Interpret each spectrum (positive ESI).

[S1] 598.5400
57.070 ... 0.336 [C4H9+]; 67.055 ... 0.156 [C5H7+]; 69.070 ... 0.255 [C5H9+]; 71.086 ... 0.302 [C5H11+]; 81.070 ... 0.406 [C6H9+]; 83.086 ... 0.300 [C6H11+]; 95.085 ... 0.269 [C7H11+]; 97.101 ... 0.360 [C7H13+]; 107.086 ... 0.108 [C8H11+]; 109.101 ... 0.143 [C8H13+]; 111.117 ... 0.157 [C8H15+]; 121.101 ... 0.100 [C9H13+]; 123.117 ... 0.210 [C9H15+]; 133.101 ... 0.118 [C10H13+]; 141.128 ... 0.358 [C9H17O+]; 147.117 ... 0.108 [C11H15+]; 245.226 ... 0.212 [C18H29+]; 253.253 ... 0.115 [C17H33O+]; 263.237 ... 0.252 [C18H31O+]; 281.247 ... 0.106 [C18H33O2+]; 299.258 ... 1.000 [C18H35O3+]; 300.262 ... 0.165
Annotation: Likely formula C36H68O5 ([M+NH4]+, ion C36H72NO5+). Retention time: 7.5 min.

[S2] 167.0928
124.087 ... 0.119 [C6H10N3+ loss of HNCO]; 125.082 ... 1.000 [C5H9N4+ loss of C2H2O]; 126.086 ... 0.060; 167.093 ... 0.102 [C7H11N4O+ precursor]
Annotation: The ion is C7H11N4O+. Retention time: 7.5 min.

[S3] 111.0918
54.034 ... 0.053 [C3H4N+ loss of C3H7N]; 56.050 ... 0.050 [C3H6N+ loss of C3H5N]; 58.053 ... 0.022; 58.066 ... 0.027 [C3H8N+ loss of C3H3N]; 59.061 ... 0.020 [C2H7N2+ loss of C4H4]; 68.050 ... 0.175 [C4H6N+ loss of C2H5N]; 69.045 ... 0.242 [C3H5N2+ loss of C3H6]; 70.029 ... 0.019; 70.053 ... 0.079; 70.065 ... 0.460 [C4H8N+ loss of C2H3N]; 71.037 ... 0.024; 71.061 ... 0.265 [C3H7N2+ loss of C3H4]; 81.045 ... 0.038 [C4H5N2+ loss of C2H6]; 83.060 ... 0.215 [C4H7N2+ loss of C2H4]; 84.081 ... 0.026 [C5H10N+ loss of HCN]; 85.076 ... 0.103 [C4H9N2+ loss of C2H2]; 88.004 ... 0.039; 93.045 ... 0.035; 94.065 ... 0.048 [C6H8N+ loss of NH3]; 95.060 ... 0.122 [C5H7N2+ loss of CH4]; 109.076 ... 0.029; 111.092 ... 1.000 [C6H11N2+ precursor]
Annotation: The ion is C6H11N2+. Retention time: 7.5 min.

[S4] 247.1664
124.087 ... 1.000 [C6H10N3+]; 125.091 ... 0.079; 137.083 ... 0.132 [C6H9N4+]; 148.087 ... 0.045 [C8H10N3+ loss of C4H9N3]; 161.082 ... 0.264 [C8H9N4+ loss of C4H10N2]; 179.093 ... 0.168; 205.120 ... 0.059 [C9H13N6+ loss of C3H6]; 220.119 ... 0.050
Annotation: The ion is C12H19N6+. Retention time: 7.6 min.

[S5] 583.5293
57.070 ... 0.393 [C4H9+]; 69.070 ... 0.309 [C5H9+]; 71.086 ... 0.377 [C5H11+]; 81.070 ... 0.400 [C6H9+]; 83.086 ... 0.348 [C6H11+]; 85.101 ... 0.243 [C6H13+]; 95.086 ... 0.416 [C7H11+]; 97.101 ... 0.368 [C7H13+]; 107.086 ... 0.187 [C8H11+]; 109.101 ... 0.270 [C8H13+]; 121.101 ... 0.294 [C9H13+]; 125.096 ... 0.168 [C8H13O+]; 135.117 ... 0.398 [C10H15+]; 139.112 ... 0.267 [C9H15O+]; 149.133 ... 0.287 [C11H17+]; 163.148 ... 0.204 [C12H19+]; 177.164 ... 0.195 [C13H21+]; 191.180 ... 0.154 [C14H23+]; 247.242 ... 0.589 [C18H31+]; 265.253 ... 1.000 [C18H33O+]; 266.256 ... 0.253; 283.263 ... 0.353 [C18H35O2+]
Annotation: The ion is C36H71O5+. Retention time: 7.7 min.

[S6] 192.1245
67.029 ... 0.261 [C3H3N2+]; 68.050 ... 0.268 [C4H6N+]; 81.045 ... 0.184 [C4H5N2+]; 83.060 ... 0.222 [C4H7N2+]; 95.060 ... 0.220 [C5H7N2+ loss of C4H7N3]; 97.076 ... 0.248 [C5H9N2+ loss of C4H5N3]; 109.076 ... 0.384 [C6H9N2+ loss of C3H5N3]; 110.071 ... 0.438 [C5H8N3+ loss of C4H6N2]; 111.079 ... 0.178; 111.092 ... 0.228 [C6H11N2+ loss of C3H3N3]; 112.087 ... 0.378 [C5H10N3+ loss of C4H4N2]; 122.071 ... 0.214 [C6H8N3+ loss of C3H6N2]; 124.087 ... 0.249 [C6H10N3+ loss of C3H4N2]; 134.072 ... 0.283 [C7H8N3+ loss of C2H6N2]; 135.117 ... 0.463; 136.087 ... 0.312 [C7H10N3+ loss of C2H4N2]; 149.082 ... 1.000 [C7H9N4+ loss of C2H5N]; 150.086 ... 0.376; 150.103 ... 0.372 [C8H12N3+ loss of CH2N2]; 151.098 ... 0.623 [C7H11N4+ loss of C2H3N]; 175.098 ... 0.369 [C9H11N4+ loss of NH3]; 192.125 ... 0.550 [C9H14N5+ precursor]
Annotation: The ion is C9H14N5+. Retention time: 7.7 min.

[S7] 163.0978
54.034 ... 0.417 [C3H4N+]; 80.037 ... 0.080; 81.045 ... 0.378 [C4H5N2+ loss of C4H6N2]; 82.053 ... 0.420; 83.060 ... 0.040 [C4H7N2+ loss of C4H4N2]; 95.060 ... 0.090 [C5H7N2+ loss of C3H4N2]; 97.076 ... 0.170 [C5H9N2+ loss of C3H2N2]; 121.064 ... 0.090; 121.076 ... 0.047 [C7H9N2+ loss of CH2N2]; 122.071 ... 1.000 [C6H8N3+ loss of C2H3N]; 123.075 ... 0.067; 123.079 ... 0.448 [C6H9N3+•]; 124.087 ... 0.053 [C6H10N3+ loss of C2HN]; 136.087 ... 0.437 [C7H10N3+ loss of HCN]; 140.082 ... 0.130; 163.098 ... 0.802 [C8H11N4+ precursor]
Annotation: The ion is C8H11N4+. Retention time: 7.7 min.

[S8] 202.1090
79.029 ... 0.119 [C4H3N2+]; 93.045 ... 0.106 [C5H5N2+]; 120.056 ... 0.205 [C6H6N3+ loss of C4H6N2]; 121.064 ... 0.073; 122.071 ... 0.049 [C6H8N3+ loss of C4H4N2]; 134.072 ... 0.061 [C7H8N3+ loss of C3H4N2]; 136.087 ... 0.042 [C7H10N3+ loss of C3H2N2]; 161.082 ... 1.000 [C8H9N4+ loss of C2H3N]; 162.086 ... 0.076; 175.098 ... 0.054 [C9H11N4+ loss of HCN]; 179.093 ... 0.140; 202.109 ... 0.359 [C10H12N5+ precursor]
Annotation: The ion is C10H12N5+. Retention time: 7.8 min.

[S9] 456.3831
69.070 ... 0.122 [C5H9+]; 80.050 ... 0.196 [C5H6N+]; 95.085 ... 0.161 [C7H11+]; 119.086 ... 0.071 [C9H11+]; 123.080 ... 0.080 [C8H11O+]; 127.839 ... 0.067; 154.123 ... 0.264 [C9H16NO+]; 155.126 ... 0.080; 163.808 ... 0.070; 204.139 ... 0.231 [C13H18NO+]; 216.138 ... 1.000 [C14H18NO+]; 217.141 ... 0.162; 220.134 ... 0.109 [C13H18NO2+]; 234.149 ... 0.094 [C14H20NO2+]; 302.284 ... 0.077 [C21H36N+]; 303.795 ... 0.073; 314.285 ... 0.073 [C22H36N+]; 338.742 ... 0.068; 370.449 ... 0.062; 438.373 ... 0.434 [C30H48NO+ loss of H2O]; 439.376 ... 0.200; 456.384 ... 0.902 [C30H50NO2+ precursor]
Annotation: Tentative composition C30H50NO2+. Retention time: 7.8 min.

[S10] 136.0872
54.034 ... 0.078 [C3H4N+ loss of C4H6N2]; 55.030 ... 0.058 [C2H3N2+ loss of C5H7N]; 55.042 ... 0.117; 56.050 ... 0.111 [C3H6N+ loss of C4H4N2]; 59.061 ... 0.035 [C2H7N2+ loss of C5H3N]; 68.050 ... 0.111 [C4H6N+ loss of C3H4N2]; 69.045 ... 0.061 [C3H5N2+ loss of C4H5N]; 81.045 ... 0.044 [C4H5N2+ loss of C3H5N]; 83.060 ... 0.041 [C4H7N2+ loss of C3H3N]; 93.045 ... 0.172 [C5H5N2+ loss of C2H5N]; 94.053 ... 0.112 [C5H6N2+•]; 95.060 ... 0.504 [C5H7N2+ loss of C2H3N]; 96.056 ... 0.207 [C4H6N3+ loss of C3H4]; 96.068 ... 0.384; 97.076 ... 0.072 [C5H9N2+ loss of C2HN]; 108.068 ... 0.066 [C6H8N2+•]; 109.076 ... 0.489 [C6H9N2+ loss of HCN]; 110.071 ... 0.053 [C5H8N3+ loss of C2H2]; 111.055 ... 0.210; 120.056 ... 0.039 [C6H6N3+ loss of CH4]; 134.072 ... 0.139; 136.087 ... 1.000 [C7H10N3+ precursor]
Annotation: The ion is C7H10N3+. Retention time: 7.8 min.

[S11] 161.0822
54.034 ... 0.189 [C3H4N+]; 67.029 ... 0.048 [C3H3N2+ loss of C5H6N2]; 68.050 ... 0.116 [C4H6N+ loss of C4H3N3]; 79.029 ... 0.194 [C4H3N2+ loss of C4H6N2]; 80.037 ... 0.311 [C4H4N2+•]; 81.045 ... 0.204 [C4H5N2+ loss of C4H4N2]; 82.053 ... 0.227; 93.045 ... 0.267 [C5H5N2+ loss of C3H4N2]; 95.060 ... 0.095 [C5H7N2+ loss of C3H2N2]; 96.044 ... 0.048; 97.076 ... 0.078; 119.061 ... 0.073 [C7H7N2+ loss of CH2N2]; 120.056 ... 0.854 [C6H6N3+ loss of C2H3N]; 121.064 ... 1.000 [C6H7N3+•]; 122.071 ... 0.429 [C6H8N3+ loss of C2HN]; 123.079 ... 0.224; 133.064 ... 0.064; 134.072 ... 0.131 [C7H8N3+ loss of HCN]; 136.087 ... 0.210; 138.066 ... 0.163; 140.082 ... 0.063; 161.082 ... 0.872 [C8H9N4+ precursor]
Annotation: The ion is C8H9N4+. Retention time: 7.8 min.

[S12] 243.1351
69.070 ... 0.069 [C5H9+]; 81.070 ... 0.098 [C6H9+]; 83.086 ... 0.125 [C6H11+]; 91.888 ... 0.068; 95.086 ... 0.101 [C7H11+]; 97.101 ... 0.078; 107.967 ... 0.076; 120.056 ... 0.109 [C6H6N3+]; 121.101 ... 0.075; 161.082 ... 0.825 [C8H9N4+ loss of C4H6N2]; 162.085 ... 0.069; 163.098 ... 0.071 [C8H11N4+ loss of C4H4N2]; 163.148 ... 0.149; 175.098 ... 0.059 [C9H11N4+ loss of C3H4N2]; 179.093 ... 0.316; 180.175 ... 0.130; 181.159 ... 0.091; 202.109 ... 1.000 [C10H12N5+ loss of C2H3N]; 203.112 ... 0.097; 220.119 ... 0.642; 226.180 ... 0.370; 243.135 ... 0.210 [C12H15N6+ precursor]
Annotation: The ion is C12H15N6+. Another ion of the same compound would help confirm this. Retention time: 7.8 min.

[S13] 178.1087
56.050 ... 0.054 [C3H6N+]; 68.050 ... 0.066 [C4H6N+]; 81.045 ... 0.106 [C4H5N2+ loss of C4H7N3]; 95.060 ... 0.257 [C5H7N2+ loss of C3H5N3]; 96.056 ... 0.102 [C4H6N3+ loss of C4H6N2]; 97.076 ... 0.066 [C5H9N2+ loss of C3H3N3]; 109.076 ... 0.052 [C6H9N2+ loss of C2H3N3]; 110.071 ... 0.105 [C5H8N3+ loss of C3H4N2]; 120.056 ... 0.069 [C6H6N3+ loss of C2H6N2]; 122.071 ... 0.083 [C6H8N3+ loss of C2H4N2]; 124.087 ... 0.049 [C6H10N3+ loss of C2H2N2]; 135.075 ... 0.040; 136.083 ... 0.043; 136.087 ... 0.186 [C7H10N3+ loss of CH2N2]; 137.083 ... 1.000 [C6H9N4+ loss of C2H3N]; 138.086 ... 0.042; 138.103 ... 0.086 [C7H12N3+ loss of CN2]; 161.082 ... 0.201 [C8H9N4+ loss of NH3]; 162.103 ... 0.046; 178.109 ... 0.193 [C8H12N5+ precursor]
Annotation: The ion is C8H12N5+. Retention time: 7.9 min.

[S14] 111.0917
54.034 ... 0.063 [C3H4N+ loss of C3H7N]; 56.050 ... 0.043 [C3H6N+ loss of C3H5N]; 58.053 ... 0.029; 58.066 ... 0.027 [C3H8N+ loss of C3H3N]; 68.050 ... 0.167 [C4H6N+ loss of C2H5N]; 69.045 ... 0.225 [C3H5N2+ loss of C3H6]; 70.053 ... 0.077; 70.065 ... 0.426 [C4H8N+ loss of C2H3N]; 71.061 ... 0.247 [C3H7N2+ loss of C3H4]; 81.045 ... 0.057 [C4H5N2+ loss of C2H6]; 83.060 ... 0.114 [C4H7N2+ loss of C2H4]; 84.081 ... 0.033 [C5H10N+ loss of HCN]; 85.076 ... 0.088 [C4H9N2+ loss of C2H2]; 88.004 ... 0.206; 89.002 ... 0.091; 93.045 ... 0.032; 94.065 ... 0.069 [C6H8N+ loss of NH3]; 95.060 ... 0.145 [C5H7N2+ loss of CH4]; 97.010 ... 0.084; 98.007 ... 0.040; 109.076 ... 0.029; 111.092 ... 1.000 [C6H11N2+ precursor]
Annotation: The ion is C6H11N2+. Retention time: 7.9 min.

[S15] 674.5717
81.070 ... 0.128 [C6H9+]; 93.070 ... 0.099 [C7H9+]; 95.086 ... 0.137 [C7H11+]; 107.086 ... 0.077 [C8H11+]; 109.101 ... 0.115 [C8H13+]; 119.086 ... 0.072 [C9H11+]; 121.101 ... 0.117 [C9H13+]; 135.117 ... 0.141 [C10H15+]; 147.117 ... 0.095 [C11H15+]; 149.133 ... 0.152 [C11H17+]; 161.133 ... 0.110 [C12H17+]; 163.148 ... 0.102 [C12H19+]; 175.149 ... 0.111 [C13H19+]; 195.139 ... 0.081 [C12H19O2+]; 221.154 ... 0.098 [C14H21O2+]; 229.195 ... 0.074 [C17H25+]; 247.169 ... 0.082 [C16H23O2+]; 275.201 ... 0.082 [C18H27O2+]; 299.258 ... 0.115 [C18H35O3+]; 339.268 ... 0.097 [C24H35O+]; 357.279 ... 1.000 [C24H37O2+]; 358.282 ... 0.275
Annotation: Likely formula C42H72O5 ([M+NH4]+, ion C42H76NO5+). Retention time: 8.0 min.
Candidates for C42H72O5 [M+NH4]+, with the chance of each: 16% CCCCCCCCC=CCCCCCCCC(=O)OC1CC2CC(O)CCC2(C)C2CCC3(C)C(C(C)CCC(=O)O)CCC3C12 | 6% CCCCCCCCC=CCCCCCCCC(=O)OC1CCC2(C)C(C1)CC(O)C1C2CCC2(C)C(C(C)CCC(=O)O)CCC12 (in silico) | 78% not listed

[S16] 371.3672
57.070 ... 0.157 [C4H9+]; 67.055 ... 0.147 [C5H7+]; 69.070 ... 0.218 [C5H9+]; 81.070 ... 0.676 [C6H9+]; 83.086 ... 0.225 [C6H11+]; 93.070 ... 0.119 [C7H9+]; 95.086 ... 1.000 [C7H11+]; 97.101 ... 0.182 [C7H13+]; 107.086 ... 0.185 [C8H11+]; 109.101 ... 0.734 [C8H13+]; 111.117 ... 0.168 [C8H15+]; 121.101 ... 0.255 [C9H13+]; 123.117 ... 0.486 [C9H15+]; 135.117 ... 0.420 [C10H15+]; 137.133 ... 0.186 [C10H17+]; 149.133 ... 0.500 [C11H17+]; 151.148 ... 0.136 [C11H19+]; 163.148 ... 0.280 [C12H19+]; 177.164 ... 0.194 [C13H21+]; 191.180 ... 0.098 [C14H23+]; 203.180 ... 0.099 [C15H23+]; 371.367 ... 0.287 [C27H47+ precursor]
Annotation: The ion is C27H47+. Retention time: 8.0 min.

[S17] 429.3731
57.070 ... 0.045 [C4H9+]; 71.086 ... 0.047 [C5H11+]; 109.101 ... 0.047 [C8H13+]; 149.097 ... 0.061 [C10H13O+]; 163.112 ... 0.075 [C11H15O+]; 164.083 ... 0.280 [C10H12O2+•]; 165.091 ... 1.000 [C10H13O2+]; 166.095 ... 0.101; 177.091 ... 0.051 [C11H13O2+]; 191.107 ... 0.046 [C12H15O2+]; 205.122 ... 0.091 [C13H17O2+]; 325.788 ... 0.046; 429.372 ... 0.170 [C29H49O2+ precursor]
Annotation: The ion is C29H49O2+. Retention time: 8.1 min.
Candidates for C29H48O2 [M+H]+, with the chance of each: 26% Cc1c(C)c2c(c(C)c1O)CCC(C)(C=CCC(C)CCCC(C)CCCC(C)C)O2 | 74% not listed

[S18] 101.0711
56.050 ... 0.075 [C3H6N+ loss of CH3NO]; 58.066 ... 0.126 [C3H8N+ loss of HNCO]; 59.061 ... 1.000 [C2H7N2+ loss of C2H2O]; 60.045 ... 0.147 [C2H6NO+ loss of C2H3N]; 84.081 ... 0.077; 101.071 ... 0.060 [C4H9N2O+ precursor]
Annotation: Likely formula C4H8N2O ([M+H]+, ion C4H9N2O+). Retention time: 8.1 min.

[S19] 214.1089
81.070 ... 0.100 [C6H9+]; 91.029 ... 0.213 [C5H3N2+]; 95.060 ... 0.092 [C5H7N2+]; 95.086 ... 0.196; 97.076 ... 0.101 [C5H9N2+]; 107.061 ... 0.125 [C6H7N2+]; 122.072 ... 0.102 [C6H8N3+ loss of C5H4N2]; 132.056 ... 0.556 [C7H6N3+ loss of C4H6N2]; 133.051 ... 0.081 [C6H5N4+ loss of C5H7N]; 133.064 ... 0.294 [C7H7N3+•]; 134.072 ... 0.341 [C7H8N3+ loss of C4H4N2]; 136.087 ... 0.096 [C7H10N3+ loss of C4H2N2]; 137.097 ... 0.140; 146.072 ... 0.090 [C8H8N3+ loss of C3H4N2]; 154.123 ... 0.087; 161.133 ... 0.087; 173.083 ... 0.903 [C9H9N4+ loss of C2H3N]; 174.091 ... 1.000 [C9H10N4+•]; 175.099 ... 0.255 [C9H11N4+ loss of C2HN]; 188.106 ... 0.183 [C10H12N4+•]; 192.020 ... 0.089; 214.109 ... 0.416 [C11H12N5+ precursor]
Annotation: The ion is C11H12N5+. Retention time: 8.2 min.
